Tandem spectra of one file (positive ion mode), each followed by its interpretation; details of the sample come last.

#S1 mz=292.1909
67.0546 , 9 = C5H7+ / 70.0655 , 40 = C4H8N+ / 72.0811 , 24 = C4H10N+ / 81.0700 , 15 = C6H9+ / 84.0809 , 37 = C5H10N+ / 86.0965 , 42 = C5H12N+ / 95.0855 , 10 = C7H11+ / 96.0808 , 10 = C6H10N+ / 110.0713 , 32 / 120.0807 , 11 = C8H10N+ / 129.1022 , 34 / 134.0965 , 27 = C9H12N+ / 140.0708 , 14 = C7H10NO2+ / 156.0769 , 12 / 178.0863 , 10 = C10H12NO2+ / 218.1174 , 9 = C13H16NO2+ (loss of C4H10O) / 236.2009 , 60 = C15H26NO+ (loss of C2O2) / 246.1856 , 15 = C16H24NO+ (loss of CH2O2) / 248.2008 , 12 = C16H26NO+ (loss of CO2) / 264.1959 , 100 = C16H26NO2+ (loss of CO) / 274.1805 , 18 = C17H24NO2+ (loss of H2O) / 292.1910 , 49 = precursor
Result: Composition C17H26NO3+; not identified further. RT 225 s.

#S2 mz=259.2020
60.0561 , 4 / 69.0703 , 4 = C5H9+ / 70.0655 , 13 = C4H8N+ / 72.0811 , 9 = C4H10N+ / 84.0446 , 2 / 84.0810 , 73 = C5H10N+ / 85.0650 , 2 / 85.0843 , 4 / 86.0966 , 100 = C5H12N+ / 110.0714 , 7 / 112.0871 , 3 / 116.0707 , 2 / 129.1023 , 17 = C6H13N2O+ / 130.0863 , 5 = C6H12NO2+ / 146.1176 , 29 = C7H16NO2+ / 147.1128 , 4 / 158.0926 , 2 / 175.1192 , 10 / 259.2023 , 3 = precursor
Result: Ion C13H27N2O3+, likely [M+H]+ of C13H26N2O3; structure open. Likely class: Carboxylic acids and derivatives. RT 226 s.

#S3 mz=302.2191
60.0561 , 18 / 70.0655 , 100 = C4H8N+ / 72.0811 , 8 = C4H10N+ / 84.0810 , 28 = C5H10N+ / 86.0966 , 24 = C5H12N+ / 88.0758 , 5 = C4H10NO+ / 110.0713 , 7 / 112.0870 , 16 = C5H10N3+ / 115.0866 , 5 = C5H11N2O+ / 120.0808 , 6 / 129.1023 , 20 = C6H13N2O+ / 130.0864 , 4 = C6H12NO2+ / 140.0818 , 5 = C6H10N3O+ / 146.1177 , 5 / 147.1129 , 4 / 157.1085 , 8 = C6H13N4O+ / 175.1192 , 5 = C6H15N4O2+ / 242.1864 , 7 = C12H24N3O2+ (loss of CH4N2O) / 243.1705 , 10 = C12H23N2O3+ (loss of CH5N3) / 268.1656 , 3 / 285.1923 , 25 = C13H25N4O3+ (loss of NH3) / 302.2188 , 84 = precursor
Result: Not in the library, but it fragments like 2-(2-amino-5-carbamimidamidopentanamido)-3-methylpentanoic acid (CCC(C)C(NC(=O)C(N)CCCN=C(N)N)C(=O)O) offset by +14.0157 = +CH2. 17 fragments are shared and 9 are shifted. Ion C13H28N5O3+, neutral C13H27N5O3. The link is tentative. RT 227 s.

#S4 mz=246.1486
70.0655 , 29 = C4H8N+ / 72.0811 , 42 = C4H10N+ / 84.0809 , 67 = C5H10N+ / 94.0652 , 19 = C6H8N+ / 119.0856 , 21 = C9H11+ / 120.0808 , 18 = C8H10N+ / 129.1023 , 55 / 130.0654 , 14 = C9H8N+ / 130.0863 , 35 = C6H12NO2+ / 140.0706 , 21 = C7H10NO2+ / 147.1130 , 51 / 157.1013 , 19 = C12H13+ (loss of C3H7NO2) / 160.1121 , 18 = C11H14N+ (loss of C4H6O2) / 171.1043 , 17 = C12H13N+• / 172.1121 , 63 = C12H14N+ (loss of C3H6O2) / 174.1278 , 44 = C12H16N+ (loss of C3H4O2) / 183.1169 , 14 = C14H15+ (loss of CH5NO2) / 200.1434 , 40 = C14H18N+ (loss of CH2O2) / 202.1590 , 77 = C14H20N+ (loss of CO2) / 210.1277 , 15 = C15H16N+ (loss of 2 H2O) / 228.1385 , 22 = C15H18NO+ (loss of H2O) / 246.1501 , 100 = precursor
Result: Composition C15H20NO2+; not identified further. RT 229 s.

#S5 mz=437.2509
70.0655 , 64 = C4H8N+ / 72.0811 , 22 = C4H10N+ / 84.0446 , 8 = C4H6NO+ / 84.0810 , 29 = C5H10N+ / 86.0966 , 54 = C5H12N+ / 88.0394 , 5 = C3H6NO2+ / 110.0713 , 79 = C5H8N3+ / 120.0807 , 13 = C8H10N+ / 129.1023 , 35 = C6H13N2O+ / 136.0758 , 7 = C8H10NO+ / 143.1182 , 10 = C7H15N2O+ / 162.1028 , 14 = C9H12N3+ / 166.0611 , 34 = C7H8N3O2+ / 181.1092 , 11 = C8H13N4O+ / 201.1235 , 6 = C9H17N2O3+ / 207.1243 , 13 = C10H15N4O+ / 209.1037 , 20 = C9H13N4O2+ / 235.1191 , 100 = C11H15N4O2+ / 306.1552 , 6 = C14H20N5O3+ / 340.1982 , 11 = C15H26N5O4+ (loss of C5H7NO) / 350.1825 , 12 = C16H24N5O4+ (loss of C4H9NO) / 437.2521 , 51 = precursor
Result: Ion C20H33N6O5+, likely [M+H]+ of C20H32N6O5; structure open. Likely class: Polypeptides. RT 229 s.
Candidates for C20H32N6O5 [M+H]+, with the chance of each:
- 9% CCC(C)C(NC(=O)C(C)NC(=O)C(Cc1cnc[nH]1)NC(=O)C1CCCN1)C(=O)O (in silico)
- 6% CC(C)CC(NC(=O)C(C)NC(=O)C(Cc1cnc[nH]1)NC(=O)C1CCCN1)C(=O)O (in silico)
- 85% something else

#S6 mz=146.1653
58.0656 , 6 = C3H8N+ (loss of C4H12N2) / 72.0811 , 100 = C4H10N+ (*CCCCN) / 75.0920 , 7 = C3H11N2+ (loss of C4H9N) / 84.0810 , 30 / 86.0966 , 11 / 112.1121 , 28 / 129.1022 , 4 / 129.1387 , 13 = C7H17N2+ (loss of NH3) / 130.0863 , 2 / 146.1652 , 10 = precursor
Result: [M+H]+ of spermidine (C7H19N3); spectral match. NCCCCNCCCN. Class: Organonitrogen compounds. RT 232 s.

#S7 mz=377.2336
69.0703 , 12 = C5H9+ / 70.0655 , 100 = C4H8N+ / 72.0811 , 51 = C4H10N+ / 79.0545 , 10 = C6H7+ / 81.0701 , 15 = C6H9+ / 84.0446 , 12 = C4H6NO+ / 84.0809 , 47 = C5H10N+ / 86.0966 , 73 = C5H12N+ / 91.0543 , 14 = C7H7+ / 93.0700 , 11 = C7H9+ / 95.0856 , 10 = C7H11+ / 105.0700 , 11 = C8H9+ / 107.0856 , 10 = C8H11+ / 109.0649 , 12 = C7H9O+ / 110.0713 , 39 = C5H8N3+ / 120.0809 , 37 = C8H10N+ / 127.0324 , 9 / 129.1023 , 39 = C6H13N2O+ / 131.0857 , 14 = C10H11+ / 133.1012 , 9 = C10H13+ / 156.0769 , 10 / 377.2350 , 12 = precursor
Result: Level 4: C23H28N4O | [M+H]+. RT 234 s.

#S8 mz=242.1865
56.0500 , 2 / 69.0702 , 2 / 70.0655 , 15 = C4H8N+ / 72.0811 , 5 = C4H10N+ / 84.0446 , 3 / 84.0809 , 35 = C5H10N+ / 86.0966 , 29 = C5H12N+ / 101.1075 , 2 / 110.0713 , 13 = C5H8N3+ / 112.0869 , 4 / 129.1023 , 100 = C6H13N2O+ / 138.1277 , 4 / 157.1087 , 3 / 183.1494 , 8 = C10H19N2O+ (loss of C2H5NO) / 197.1646 , 3 / 225.1595 , 3 / 225.1724 , 2 / 242.1880 , 10 = precursor
Result: Composition C12H24N3O2+; not identified further. RT 234 s.

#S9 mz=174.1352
60.0561 , 43 / 70.0655 , 100 = C4H8N+ / 72.0811 , 7 = C4H10N+ / 84.0810 , 6 / 86.0966 , 2 / 97.0761 , 10 = C5H9N2+ (loss of CH7N3O) / 98.0601 , 13 / 112.0870 , 20 = C5H10N3+ (loss of CH6N2O) / 114.1027 , 15 = C5H12N3+ (loss of CH4N2O) / 115.0867 , 38 = C5H11N2O+ (loss of CH5N3) / 116.0707 , 9 / 119.0857 , 6 / 129.0699 , 4 / 130.0975 , 4 = C5H12N3O+ (loss of CH4N2) / 140.0820 , 9 / 146.0598 , 2 / 157.1087 , 40 = C6H13N4O+ (loss of NH3) / 158.0925 , 3 / 174.1353 , 62 = precursor
Result: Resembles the [M+H]+ spectrum of Arginine (NC(N)=NCCCC(N)C(=O)O, m/z 175.1190); the precursor differs by +HN -O. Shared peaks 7, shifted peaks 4. Formula C6H15N5O, [M+H]+. Reads as O replaced by NH (such as acid to amide). Treat the relationship as a lead only. RT 234 s.

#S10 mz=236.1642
56.0500 , 6 = C3H6N+ / 70.0654 , 6 = C4H8N+ / 79.0544 , 4 / 84.0809 , 4 = C5H10N+ / 93.0699 , 16 = C7H9+ / 108.0807 , 5 = C7H10N+ / 120.0808 , 23 = C8H10N+ / 121.0886 , 5 / 122.0964 , 14 = C8H12N+ / 129.1022 , 4 / 131.0855 , 5 = C10H11+ / 134.0963 , 15 = C9H12N+ / 162.0910 , 6 = C10H12NO+ (loss of C4H10O) / 162.1277 , 6 = C11H16N+ (loss of C3H6O2) / 163.1481 , 8 = C12H19+ (loss of C2H3NO2) / 164.1434 , 78 = C11H18N+ (loss of C3H4O2) / 166.0863 , 4 = C9H12NO2+ (loss of C5H10) / 190.1227 , 4 = C12H16NO+ (loss of C2H6O) / 190.1589 , 34 = C13H20N+ (loss of CH2O2) / 192.1747 , 95 = C13H22N+ (loss of CO2) / 218.1540 , 7 = C14H20NO+ (loss of H2O) / 236.1646 , 100 = precursor
Result: Composition C14H22NO2+; not identified further. RT 240 s.

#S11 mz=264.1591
67.0546 , 12 = C5H7+ / 70.0655 , 63 = C4H8N+ / 71.0688 , 11 / 72.0811 , 13 = C4H10N+ / 81.0701 , 11 = C6H9+ / 84.0809 , 46 = C5H10N+ / 86.0967 , 32 = C5H12N+ / 93.0700 , 12 = C7H9+ / 105.0700 , 18 = C8H9+ / 109.1014 , 14 = C8H13+ / 110.0714 , 45 / 120.0810 , 26 = C8H10N+ / 126.0218 , 12 / 129.1020 , 21 / 140.0704 , 11 = C7H10NO2+ / 173.1326 , 12 = C13H17+ (loss of C2H5NO3) / 190.1591 , 13 = C13H20N+ (loss of C2H2O3) / 208.1697 , 56 = C13H22NO+ (loss of C2O2) / 218.1541 , 43 = C14H20NO+ (loss of CH2O2) / 236.1647 , 100 = C14H22NO2+ (loss of CO) / 246.1498 , 17 = C15H20NO2+ (loss of H2O) / 264.1596 , 99 = precursor
Result: Composition C15H22NO3+; not identified further. RT 240 s.

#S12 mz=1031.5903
107.0854 , 3 / 126.0220 , 38 = C2H8NO3S+ / 133.1012 , 4 / 145.1013 , 3 / 159.1170 , 7 = C12H15+ / 185.1323 , 4 / 199.1481 , 8 = C15H19+ / 208.0638 , 12 = C7H14NO4S+ / 209.1325 , 20 / 211.1481 , 5 = C16H19+ / 213.1641 , 8 = C16H21+ / 223.1476 , 3 / 225.1641 , 3 / 227.1432 , 17 = C16H19O+ / 227.1782 , 5 / 241.1581 , 3 / 241.1945 , 4 / 319.2420 , 28 / 337.2527 , 56 / 462.2673 , 100 = C26H40NO4S+ / 480.2779 , 25 = C26H42NO5S+ / 498.2880 , 4 = C26H44NO6S+
Result: Composition C52H91N2O14S2+; not identified further. Likely class: Steroids and steroid derivatives. RT 240 s.
Candidates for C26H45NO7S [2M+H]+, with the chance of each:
- 30% taurohyocholic acid, CC(CCC(=O)NCCS(=O)(=O)O)C1CCC2C3C(O)C(O)C4CC(O)CCC4(C)C3CCC12C
- 70% something else

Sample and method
Source given for the study: environmental samples
MS platform: Q Exactive
Method: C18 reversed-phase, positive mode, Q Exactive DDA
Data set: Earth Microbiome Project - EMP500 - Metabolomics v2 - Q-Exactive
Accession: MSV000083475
